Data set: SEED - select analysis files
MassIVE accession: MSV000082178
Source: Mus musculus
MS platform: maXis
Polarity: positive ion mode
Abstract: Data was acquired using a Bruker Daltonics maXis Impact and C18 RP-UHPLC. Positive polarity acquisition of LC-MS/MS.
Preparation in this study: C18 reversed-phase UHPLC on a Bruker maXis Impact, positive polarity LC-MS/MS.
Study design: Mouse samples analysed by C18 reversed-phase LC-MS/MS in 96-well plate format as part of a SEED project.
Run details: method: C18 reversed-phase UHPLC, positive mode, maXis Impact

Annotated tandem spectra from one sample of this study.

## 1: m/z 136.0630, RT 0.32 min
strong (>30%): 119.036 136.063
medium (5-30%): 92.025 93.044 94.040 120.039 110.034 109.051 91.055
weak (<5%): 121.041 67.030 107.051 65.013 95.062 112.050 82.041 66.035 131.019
The ion is C5H6N5+.
Annotated peaks: 136.063 precursor; 119.036 C5H3N4+ (loss of NH3); 109.051 C4H5N4+ (loss of HCN); 94.040 C4H4N3+ (loss of CH2N2); 92.025 C4H2N3+ (loss of CH4N2)

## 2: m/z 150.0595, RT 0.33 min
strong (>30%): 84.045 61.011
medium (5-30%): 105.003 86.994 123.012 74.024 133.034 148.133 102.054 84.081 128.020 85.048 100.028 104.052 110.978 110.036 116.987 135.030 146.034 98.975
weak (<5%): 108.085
The ion is C5H12NO2S+. Likely class: Carboxylic acids and derivatives.
Annotated peaks: 133.034 C5H9O2S+ (loss of NH3); 105.003 C3H5O2S+ (loss of C2H7N); 104.052 C4H10NS+ (loss of CH2O2); 102.054 C4H8NO2+ (loss of CH4S); 84.081 C5H10N+ (loss of H2O2S); 84.045 C4H6NO+ (loss of CH6OS); 74.024 C2H4NO2+ (loss of C3H8S); 61.011 C2H5S+ (loss of C3H7NO2)

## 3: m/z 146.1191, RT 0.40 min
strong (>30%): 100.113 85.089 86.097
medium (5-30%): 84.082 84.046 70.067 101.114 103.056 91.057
The ion is C7H16NO2+.
Annotated peaks: 100.113 C6H14N+ (loss of CH2O2); 86.097 C5H12N+ (loss of C2H4O2); 84.082 C5H10N+ (loss of C2H6O2); 84.046 C4H6NO+ (loss of C3H10O); 70.067 C4H8N+ (loss of C3H8O2)

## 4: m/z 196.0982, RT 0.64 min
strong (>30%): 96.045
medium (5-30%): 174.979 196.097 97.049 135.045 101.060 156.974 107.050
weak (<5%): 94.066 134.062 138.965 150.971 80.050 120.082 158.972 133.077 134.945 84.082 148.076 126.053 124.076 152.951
The ion is C10H14NO3+.
Annotated peaks: 196.097 precursor; 135.045 C8H7O2+ (loss of C2H7NO); 134.062 C8H8NO+ (loss of C2H6O2); 107.050 C7H7O+ (loss of C3H7NO2); 101.060 C5H9O2+ (loss of C5H5NO); 96.045 C5H6NO+ (loss of C5H8O2); 94.066 C6H8N+ (loss of C4H6O3)

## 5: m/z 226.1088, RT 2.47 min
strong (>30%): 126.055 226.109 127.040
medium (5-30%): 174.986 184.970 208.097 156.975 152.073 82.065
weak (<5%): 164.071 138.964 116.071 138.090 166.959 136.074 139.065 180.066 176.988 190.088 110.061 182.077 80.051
C11H16NO4+; most likely C11H15NO4 as [M+H]+. No structure assigned.
Annotated peaks: 226.109 precursor; 208.097 C11H14NO3+ (loss of H2O); 152.073 C8H10NO2+ (loss of C3H6O2); 127.040 C6H7O3+ (loss of C5H9NO); 126.055 C6H8NO2+ (loss of C5H8O2); 82.065 C5H8N+ (loss of C6H8O4)
Candidates for C11H15NO4 [M+H]+, with the chance of each: 0.22 5-(3-hydroxy-2-methyl-4-oxo-1-pyridinyl)pentanoic acid, Cc1c(O)c(=O)ccn1CCCCC(=O)O; 0.78 other

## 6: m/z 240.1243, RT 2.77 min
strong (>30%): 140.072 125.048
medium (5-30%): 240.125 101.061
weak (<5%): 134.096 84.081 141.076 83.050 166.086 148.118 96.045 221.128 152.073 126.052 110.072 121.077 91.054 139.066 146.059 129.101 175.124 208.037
C12H18NO4+; most likely C12H17NO4 as [M+H]+. No structure assigned.
Annotated peaks: 240.125 precursor; 140.072 C7H10NO2+ (loss of C5H8O2); 134.096 C9H12N+ (loss of C3H6O4); 101.061 C5H9O2+ (loss of C7H9NO2); 84.081 C5H10N+ (loss of C7H8O4)

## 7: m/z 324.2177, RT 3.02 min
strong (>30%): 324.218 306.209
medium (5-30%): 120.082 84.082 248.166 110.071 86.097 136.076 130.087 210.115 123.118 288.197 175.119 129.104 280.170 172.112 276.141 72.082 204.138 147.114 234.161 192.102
Best ion formula, uncertain: C18H30NO4+.
Annotated peaks: 324.218 precursor; 306.209 C18H28NO3+ (loss of H2O); 288.197 C18H26NO2+ (loss of 2 H2O); 248.166 C15H22NO2+ (loss of C3H8O2); 210.115 C11H16NO3+ (loss of C7H14O); 192.102 C11H14NO2+ (loss of C7H16O2); 172.112 C12H14N+ (loss of C6H16O4); 136.076 C8H10NO+ (loss of C10H20O3); 130.087 C6H12NO2+ (loss of C12H18O2); 123.118 C9H15+; 120.082 C8H10N+; 86.097 C5H12N+; 84.082 C5H10N+; 72.082 C4H10N+

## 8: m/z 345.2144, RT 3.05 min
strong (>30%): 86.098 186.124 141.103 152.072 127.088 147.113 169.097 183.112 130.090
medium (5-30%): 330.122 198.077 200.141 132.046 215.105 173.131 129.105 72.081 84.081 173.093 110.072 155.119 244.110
C15H29N4O5+; most likely C15H28N4O5 as [M+H]+. No structure assigned.
Annotated peaks: 215.105 C9H15N2O4+ (loss of C6H14N2O); 200.141 C9H18N3O2+ (loss of C6H11NO3); 198.077 C9H12NO4+ (loss of C6H17N3O); 186.124 C8H16N3O2+ (loss of C7H13NO3); 183.112 C9H15N2O2+ (loss of C6H14N2O3); 173.131 C8H17N2O2+ (loss of C7H12N2O3); 173.093 C7H13N2O3+ (loss of C8H16N2O2); 169.097 C8H13N2O2+ (loss of C7H16N2O3); 155.119 C8H15N2O+ (loss of C7H14N2O4); 152.072 C8H10NO2+ (loss of C7H19N3O3); 147.113 C6H15N2O2+ (loss of C9H14N2O3); 141.103 C7H13N2O+; 132.046 C8H6NO+; 127.088 C6H11N2O+; 110.072 C5H8N3+; 86.098 C5H12N+; 84.081 C5H10N+; 72.081 C4H10N+
Candidates for C15H28N4O5 [M+H]+, with the chance of each: 0.19 Asn-Val-Leu, CC(C)CC(NC(=O)C(NC(=O)C(N)CC(N)=O)C(C)C)C(=O)O; 0.05 Asn-Val-Ile, CCC(C)C(NC(=O)C(NC(=O)C(N)CC(N)=O)C(C)C)C(=O)O; 0.76 other
